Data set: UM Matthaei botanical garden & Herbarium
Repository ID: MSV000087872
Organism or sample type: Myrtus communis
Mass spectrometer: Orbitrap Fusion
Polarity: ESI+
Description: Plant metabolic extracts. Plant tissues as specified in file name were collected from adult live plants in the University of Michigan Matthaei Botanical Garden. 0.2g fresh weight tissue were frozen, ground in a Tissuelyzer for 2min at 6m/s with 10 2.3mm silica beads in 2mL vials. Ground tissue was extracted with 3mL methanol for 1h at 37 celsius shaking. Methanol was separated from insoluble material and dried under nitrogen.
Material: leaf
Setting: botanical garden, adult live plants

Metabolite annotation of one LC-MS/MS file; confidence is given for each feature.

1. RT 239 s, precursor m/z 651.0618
(97.858 5.3)
(153.018 44.4) (C7H5O4+)
(154.100 4.7)
(231.029 7.0) (C12H7O5+)
(247.024 27.7) (C12H7O6+)
(259.022 5.7)
(312.090 5.5)
(329.029 12.2) (C16H9O8+)
(359.039 5.3)
(365.029 6.7)
(394.033 11.9)
(403.464 6.0)
(571.050 16.5) (C29H15O13+ (CH4O4 lost))
(587.046 100.0) (C29H15O14+ (CH2O2 + H2O lost))
(597.025 9.0)
(602.094 5.5)
(615.040 57.0)
(633.051 28.2) (C30H17O16+ (H2O lost))
Assignment: Ion C30H19O17+, likely [M+H]+ of C30H18O17; structure open. Confidence 0.96.

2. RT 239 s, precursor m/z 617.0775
(127.039 4.2) (C6H7O3+)
(153.018 100.0) (C7H5O4+)
(277.034 30.3) (C13H9O7+)
(303.014 14.1)
(337.907 5.7)
Assignment: Ion formula C27H21O17+; adduct and structure open. Likely class: Tannins. Confidence 0.99.

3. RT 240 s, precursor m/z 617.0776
(127.039 4.1) (C6H7O3+)
(153.018 100.0) (C7H5O4+)
(277.034 26.6) (C13H9O7+)
(303.013 16.0)
Assignment: Ion formula C27H21O17+; adduct and structure open. Likely class: Tannins. Confidence 0.99.

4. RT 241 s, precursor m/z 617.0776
(127.039 5.1) (C6H7O3+)
(153.018 100.0) (C7H5O4+)
(277.034 27.0) (C13H9O7+)
(303.013 15.8)
Assignment: Ion formula C27H21O17+; adduct and structure open. Likely class: Tannins. Confidence 0.99.

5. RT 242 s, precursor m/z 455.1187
(109.029 4.2) (C6H5O2+)
(127.039 5.1) (C6H7O3+)
(141.055 23.3) (C7H9O3+)
(153.018 100.0) (C7H5O4+)
(171.029 14.1) (C7H7O5+)
(297.062 11.5) (C13H13O8+)
Assignment: Ion C20H23O12+, likely [M+H]+ of C20H22O12; structure open. Likely class: Organooxygen compounds. Confidence 0.98.
Possible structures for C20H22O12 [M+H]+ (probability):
- COc1cc(O)cc(OC2OC(COC(=O)c3cc(O)c(O)c(O)c3)C(O)C(O)C2O)c1 (0.44)
- COc1cc(OC2OC(COC(=O)c3cc(O)c(O)c(O)c3)C(O)C(O)C2O)ccc1O (0.04)
- other (0.52)

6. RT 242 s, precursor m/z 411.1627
(201.037 16.4) (C6H10NaO6+)
(203.053 57.3) (C6H12NaO6+)
(231.100 11.0) (C12H16NaO3+)
(233.114 3.6) (C12H18NaO3+)
(411.162 100.0) (C18H28NaO9+ (precursor))
Assignment: Ion C18H28NaO9+, likely [M+Na]+ of C18H28O9; structure open. Confidence 0.99.

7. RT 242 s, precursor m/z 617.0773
(127.039 4.6) (C6H7O3+)
(153.018 100.0) (C7H5O4+)
(277.034 27.1) (C13H9O7+)
(303.014 14.8)
Assignment: Ion formula C27H21O17+; adduct and structure open. Likely class: Tannins. Confidence 0.99.

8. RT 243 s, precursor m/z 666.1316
(153.018 100.0) (C7H5O4+)
(305.029 14.6) (C14H9O8+)
(309.060 18.4) (C14H13O8+)
(327.071 5.7) (C14H15O9+)
(337.913 8.5)
(337.949 7.1) (C4H4NO17+)
(350.255 4.4)
(461.070 6.4)
(479.083 11.3) (C21H19O13+)
Assignment: Ion C28H28NO18+, likely [M+NH4]+ of C28H24O18; structure open. Likely class: Depsides and depsidones. Confidence 0.98.

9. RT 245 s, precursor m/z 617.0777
(127.039 4.2) (C6H7O3+)
(153.018 100.0) (C7H5O4+)
(277.034 28.6) (C13H9O7+)
(303.014 14.0)
Assignment: Ion formula C27H21O17+; adduct and structure open. Likely class: Tannins. Confidence 0.99.

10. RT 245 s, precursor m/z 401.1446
(71.050 7.4) (C4H7O+)
(113.060 10.1) (C6H9O2+)
(151.039 17.1) (C8H7O3+)
(177.018 17.1) (C9H5O4+)
(193.050 32.2) (C10H9O4+)
(195.029 39.3) (C9H7O5+)
(205.049 19.6) (C11H9O4+)
(217.049 12.3) (C12H9O4+)
(219.029 44.4) (C11H7O5+)
(233.081 28.4) (C13H13O4+)
(235.060 12.1) (C12H11O5+)
(239.091 6.4) (C12H15O5+)
(245.080 24.9)
(249.040 11.4)
(251.092 34.9) (C13H15O5+)
(261.039 22.0)
(263.092 100.0) (C14H15O5+)
(279.050 13.9)
(281.102 27.7) (C14H17O6+)
(287.092 18.3) (C16H15O5+)
(297.060 20.7) (C13H13O8+)
(305.102 27.2) (C16H17O6+ (C2H8O4 lost))
(317.102 48.1) (C17H17O6+ (CH8O4 lost))
(329.102 13.4) (C18H17O6+ (H8O4 lost))
(347.112 33.9) (C18H19O7+ (3 H2O lost))
(365.124 22.8) (C18H21O8+ (2 H2O lost))
(383.132 9.3)
(401.145 15.9) (C18H25O10+ (precursor))
Assignment: Ion C18H25O10+, likely [M+H]+ of C18H24O10; structure open. Likely class: Organooxygen compounds. Confidence 0.97.

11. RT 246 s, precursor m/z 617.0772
(127.040 4.7) (C6H7O3+)
(153.018 100.0) (C7H5O4+)
(277.035 29.7) (C13H9O7+)
(303.014 21.3)
Assignment: Ion formula C27H21O17+; adduct and structure open. Likely class: Tannins. Confidence 0.99.

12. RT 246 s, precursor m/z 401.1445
(71.050 8.1) (C4H7O+)
(103.039 7.8) (C4H7O3+)
(113.060 8.3) (C6H9O2+)
(151.039 15.3) (C8H7O3+)
(177.018 15.1) (C9H5O4+)
(193.050 23.6) (C10H9O4+)
(195.029 39.4) (C9H7O5+)
(205.050 15.1) (C11H9O4+)
(219.029 50.0) (C11H7O5+)
(221.081 10.7) (C12H13O4+)
(233.081 26.0) (C13H13O4+)
(235.060 11.2) (C12H11O5+)
(245.081 20.1)
(249.039 12.6)
(251.091 28.0) (C13H15O5+)
(261.040 24.8)
(263.091 100.0) (C14H15O5+)
(279.050 18.9)
(281.102 21.8) (C14H17O6+)
(287.091 21.0) (C16H15O5+)
(297.060 19.2) (C13H13O8+)
(305.102 28.0) (C16H17O6+ (C2H8O4 lost))
(317.102 44.3) (C17H17O6+ (CH8O4 lost))
(329.102 18.2) (C18H17O6+ (H8O4 lost))
(347.112 29.7) (C18H19O7+ (3 H2O lost))
(365.122 18.0) (C18H21O8+ (2 H2O lost))
(383.134 7.4) (C18H23O9+ (H2O lost))
(401.144 13.6) (C18H25O10+ (precursor))
Assignment: Ion C18H25O10+, likely [M+H]+ of C18H24O10; structure open. Likely class: Organooxygen compounds. Confidence 0.97.

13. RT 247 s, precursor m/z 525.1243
(85.029 6.4) (C4H5O2+)
(153.018 82.3) (C7H5O4+)
(177.018 5.7) (C9H5O4+)
(193.050 5.4) (C10H9O4+)
(195.029 19.9) (C9H7O5+)
(205.049 5.5) (C11H9O4+)
(217.050 14.3) (C12H9O4+)
(219.029 7.5) (C11H7O5+)
(223.060 4.7) (C11H11O5+)
(235.060 100.0) (C12H11O5+)
(235.083 6.4) (C9H15O7+)
(253.071 34.0) (C12H13O6+)
(255.049 8.2) (C11H11O7+)
(259.060 17.2) (C14H11O5+)
(261.039 22.5) (C13H9O6+)
(277.071 9.4) (C14H13O6+)
(289.071 4.9) (C15H13O6+)
(301.070 50.4) (C16H13O6+)
(319.081 30.4) (C16H15O7+)
(337.091 16.4) (C16H17O8+)
(355.103 6.0) (C16H19O9+)
(489.103 4.5) (C23H21O12+ (2 H2O lost))
Assignment: Ion C23H25O14+, likely [M+H]+ of C23H24O14; structure open. Likely class: Organooxygen compounds. Confidence 0.97.

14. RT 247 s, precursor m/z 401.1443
(71.050 6.5) (C4H7O+)
(113.060 9.6) (C6H9O2+)
(151.039 17.3) (C8H7O3+)
(177.018 15.4) (C9H5O4+)
(193.050 26.6) (C10H9O4+)
(195.029 41.2) (C9H7O5+)
(205.050 18.5) (C11H9O4+)
(217.049 8.6) (C12H9O4+)
(219.029 44.4) (C11H7O5+)
(221.081 9.8) (C12H13O4+)
(233.081 27.2) (C13H13O4+)
(235.060 13.7) (C12H11O5+)
(245.081 25.7)
(249.039 14.1)
(251.091 27.9) (C13H15O5+)
(261.039 24.6)
(263.091 100.0) (C14H15O5+)
(279.050 14.9)
(281.102 26.6) (C14H17O6+)
(287.091 18.6) (C16H15O5+)
(297.060 22.2) (C13H13O8+)
(305.102 35.6) (C16H17O6+ (C2H8O4 lost))
(317.102 53.7) (C17H17O6+ (CH8O4 lost))
(329.102 15.4) (C18H17O6+ (H8O4 lost))
(347.112 38.3) (C18H19O7+ (3 H2O lost))
(365.123 22.8) (C18H21O8+ (2 H2O lost))
(383.133 7.1)
(401.139 18.2)
Assignment: Ion C18H25O10+, likely [M+H]+ of C18H24O10; structure open. Likely class: Organooxygen compounds. Confidence 0.97.

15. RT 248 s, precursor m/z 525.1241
(85.029 5.9) (C4H5O2+)
(103.040 5.5) (C4H7O3+)
(151.040 6.2) (C8H7O3+)
(153.018 85.4) (C7H5O4+)
(177.019 7.2) (C9H5O4+)
(193.050 5.1) (C10H9O4+)
(195.029 15.9) (C9H7O5+)
(205.051 5.1) (C11H9O4+)
(217.050 15.3) (C12H9O4+)
(219.030 8.0) (C11H7O5+)
(235.060 100.0) (C12H11O5+)
(253.071 33.3) (C12H13O6+)
(255.050 5.2) (C11H11O7+)
(259.060 17.5) (C14H11O5+)
(261.039 22.8) (C13H9O6+)
(277.071 10.8) (C14H13O6+)
(283.061 6.4) (C16H11O5+)
(301.070 44.5) (C16H13O6+)
(319.081 30.4) (C16H15O7+)
(337.092 24.1) (C16H17O8+)
(355.103 6.0) (C16H19O9+)
(489.106 4.9)
Assignment: Ion C23H25O14+, likely [M+H]+ of C23H24O14; structure open. Likely class: Organooxygen compounds. Confidence 0.97.

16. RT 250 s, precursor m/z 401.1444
(71.050 7.0) (C4H7O+)
(113.060 9.3) (C6H9O2+)
(151.039 18.7) (C8H7O3+)
(177.018 16.5) (C9H5O4+)
(193.050 23.1) (C10H9O4+)
(195.029 40.6) (C9H7O5+)
(205.050 17.5) (C11H9O4+)
(217.050 7.0) (C12H9O4+)
(219.029 45.2) (C11H7O5+)
(221.081 10.8) (C12H13O4+)
(233.081 25.7) (C13H13O4+)
(235.060 12.7) (C12H11O5+)
(245.081 25.0)
(249.039 11.5)
(251.091 32.0) (C13H15O5+)
(261.039 21.9)
(263.091 100.0) (C14H15O5+)
(279.050 15.1)
(281.102 25.9) (C14H17O6+)
(287.091 19.6) (C16H15O5+)
(297.061 19.1) (C13H13O8+)
(305.102 32.7) (C16H17O6+ (C2H8O4 lost))
(317.102 52.2) (C17H17O6+ (CH8O4 lost))
(329.102 14.4) (C18H17O6+ (H8O4 lost))
(347.113 35.1) (C18H19O7+ (3 H2O lost))
(365.123 21.5) (C18H21O8+ (2 H2O lost))
(383.134 8.3) (C18H23O9+ (H2O lost))
(401.143 14.4) (C18H25O10+ (precursor))
Assignment: Ion C18H25O10+, likely [M+H]+ of C18H24O10; structure open. Likely class: Organooxygen compounds. Confidence 0.97.

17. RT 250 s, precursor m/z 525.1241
(85.029 4.5) (C4H5O2+)
(105.116 4.1)
(153.018 83.1) (C7H5O4+)
(171.028 4.7)
(177.018 5.2) (C9H5O4+)
(193.049 4.3) (C10H9O4+)
(195.029 16.1) (C9H7O5+)
(217.051 13.9) (C12H9O4+)
(219.029 6.3) (C11H7O5+)
(235.060 100.0) (C12H11O5+)
(253.070 29.4) (C12H13O6+)
(255.049 9.2) (C11H11O7+)
(259.060 15.9) (C14H11O5+)
(261.039 19.7) (C13H9O6+)
(277.071 14.5) (C14H13O6+)
(283.061 4.6) (C16H11O5+)
(289.073 5.2)
(301.071 48.4) (C16H13O6+)
(319.081 33.1)
(337.091 25.2)
(337.784 4.5)
(355.102 6.4) (C16H19O9+)
(489.103 7.5) (C23H21O12+ (2 H2O lost))
Assignment: Ion C23H25O14+, likely [M+H]+ of C23H24O14; structure open. Likely class: Organooxygen compounds. Confidence 0.97.

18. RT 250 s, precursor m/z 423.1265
(109.941 2.4)
(143.031 2.3) (C4H8NaO4+)
(145.062 2.4) (C8H10NaO+)
(149.012 2.0)
(160.086 3.1)
(203.051 4.2)
(243.099 9.1) (C13H16NaO3+)
(261.109 30.4) (C13H18NaO4+)
(273.040 2.4)
(293.064 3.1) (C12H14NaO7+)
(303.084 4.0) (C14H16NaO6+)
(311.073 19.6) (C12H16NaO8+)
(333.093 5.7)
(337.053 3.2) (C13H14NaO9+ (C5H10O lost))
(337.936 3.5)
(405.116 24.1) (C18H22NaO9+ (H2O lost))
(423.125 100.0) (C18H24NaO10+ (precursor))
Assignment: Ion C18H24NaO10+, likely [M+Na]+ of C18H24O10; structure open. Confidence 0.92.

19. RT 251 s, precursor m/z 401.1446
(71.050 7.5) (C4H7O+)
(113.060 12.3) (C6H9O2+)
(151.039 16.6) (C8H7O3+)
(177.018 17.1) (C9H5O4+)
(193.050 24.0) (C10H9O4+)
(195.029 43.1) (C9H7O5+)
(205.050 22.0) (C11H9O4+)
(217.050 7.6) (C12H9O4+)
(219.029 47.4) (C11H7O5+)
(221.081 11.8) (C12H13O4+)
(233.081 25.7) (C13H13O4+)
(235.060 11.5) (C12H11O5+)
(245.081 22.8)
(249.039 11.9)
(251.091 33.8) (C13H15O5+)
(261.039 23.9)
(263.091 100.0) (C14H15O5+)
(279.050 15.9)
(281.102 27.4) (C14H17O6+)
(287.091 20.8) (C16H15O5+)
(297.061 18.8) (C13H13O8+)
(305.102 33.5) (C16H17O6+ (C2H8O4 lost))
(317.102 52.4) (C17H17O6+ (CH8O4 lost))
(329.102 18.7) (C18H17O6+ (H8O4 lost))
(347.112 35.2) (C18H19O7+ (3 H2O lost))
(365.123 21.7) (C18H21O8+ (2 H2O lost))
(383.134 8.1) (C18H23O9+ (H2O lost))
(401.144 15.0) (C18H25O10+ (precursor))
Assignment: Ion C18H25O10+, likely [M+H]+ of C18H24O10; structure open. Likely class: Organooxygen compounds. Confidence 0.97.

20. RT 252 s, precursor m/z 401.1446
(71.050 8.1) (C4H7O+)
(113.060 8.3) (C6H9O2+)
(151.039 16.2) (C8H7O3+)
(177.018 15.0) (C9H5O4+)
(193.050 22.6) (C10H9O4+)
(195.029 37.4) (C9H7O5+)
(205.050 16.4) (C11H9O4+)
(217.049 7.4) (C12H9O4+)
(219.029 41.3) (C11H7O5+)
(221.081 9.4) (C12H13O4+)
(233.081 22.2) (C13H13O4+)
(235.060 11.6) (C12H11O5+)
(245.081 22.4)
(249.039 9.4)
(251.091 30.7) (C13H15O5+)
(261.039 19.7)
(263.091 100.0) (C14H15O5+)
(279.050 14.6)
(281.102 24.2) (C14H17O6+)
(287.091 17.7) (C16H15O5+)
(297.060 19.0) (C13H13O8+)
(305.102 34.4) (C16H17O6+ (C2H8O4 lost))
(317.102 49.6) (C17H17O6+ (CH8O4 lost))
(329.102 15.1) (C18H17O6+ (H8O4 lost))
(347.112 34.3) (C18H19O7+ (3 H2O lost))
(365.123 21.9) (C18H21O8+ (2 H2O lost))
(383.134 7.5) (C18H23O9+ (H2O lost))
(401.142 14.8) (C18H25O10+ (precursor))
Assignment: Ion C18H25O10+, likely [M+H]+ of C18H24O10; structure open. Likely class: Organooxygen compounds. Confidence 0.97.

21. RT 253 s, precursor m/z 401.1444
(71.050 6.2) (C4H7O+)
(113.060 9.2) (C6H9O2+)
(151.039 15.6) (C8H7O3+)
(177.018 16.3) (C9H5O4+)
(193.050 24.9) (C10H9O4+)
(195.029 39.6) (C9H7O5+)
(205.050 20.3) (C11H9O4+)
(217.050 7.4) (C12H9O4+)
(219.029 44.9) (C11H7O5+)
(221.081 9.4) (C12H13O4+)
(233.081 26.3) (C13H13O4+)
(235.060 12.6) (C12H11O5+)
(245.081 21.0)
(249.039 11.4)
(251.091 35.6) (C13H15O5+)
(261.039 20.6)
(263.091 100.0) (C14H15O5+)
(279.050 16.0)
(281.102 27.3) (C14H17O6+)
(287.091 17.8) (C16H15O5+)
(297.060 20.2) (C13H13O8+)
(305.102 36.3) (C16H17O6+ (C2H8O4 lost))
(317.102 52.6) (C17H17O6+ (CH8O4 lost))
(329.102 16.5) (C18H17O6+ (H8O4 lost))
(347.113 34.5) (C18H19O7+ (3 H2O lost))
(365.123 21.9) (C18H21O8+ (2 H2O lost))
(383.134 7.6) (C18H23O9+ (H2O lost))
(401.141 14.6) (C18H25O10+ (precursor))
Assignment: Ion C18H25O10+, likely [M+H]+ of C18H24O10; structure open. Likely class: Organooxygen compounds. Confidence 0.97.

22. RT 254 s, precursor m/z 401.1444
(85.029 11.7) (C4H5O2+)
(113.060 10.1) (C6H9O2+)
(151.039 17.0) (C8H7O3+)
(167.107 12.0) (C10H15O2+)
(177.018 15.4) (C9H5O4+)
(193.050 21.5) (C10H9O4+)
(195.029 36.4) (C9H7O5+)
(205.049 19.0) (C11H9O4+)
(219.029 49.4) (C11H7O5+)
(221.081 8.6) (C12H13O4+)
(233.081 25.4) (C13H13O4+)
(235.060 12.4) (C12H11O5+)
(239.164 20.1) (C14H23O3+)
(245.081 22.7)
(249.040 11.9)
(251.091 33.6) (C13H15O5+)
(261.039 23.8)
(263.091 100.0) (C14H15O5+)
(279.050 14.0)
(281.102 26.5) (C14H17O6+)
(287.092 18.0) (C16H15O5+)
(297.060 17.9) (C13H13O8+)
(305.102 34.9) (C16H17O6+ (C2H8O4 lost))
(317.102 48.9) (C17H17O6+ (CH8O4 lost))
(329.102 16.2) (C18H17O6+ (H8O4 lost))
(347.112 35.3) (C18H19O7+ (3 H2O lost))
(365.123 23.3) (C18H21O8+ (2 H2O lost))
(401.144 14.2) (C18H25O10+ (precursor))
Assignment: Ion C18H25O10+, likely [M+H]+ of C18H24O10; structure open. Likely class: Organooxygen compounds. Confidence 0.97.
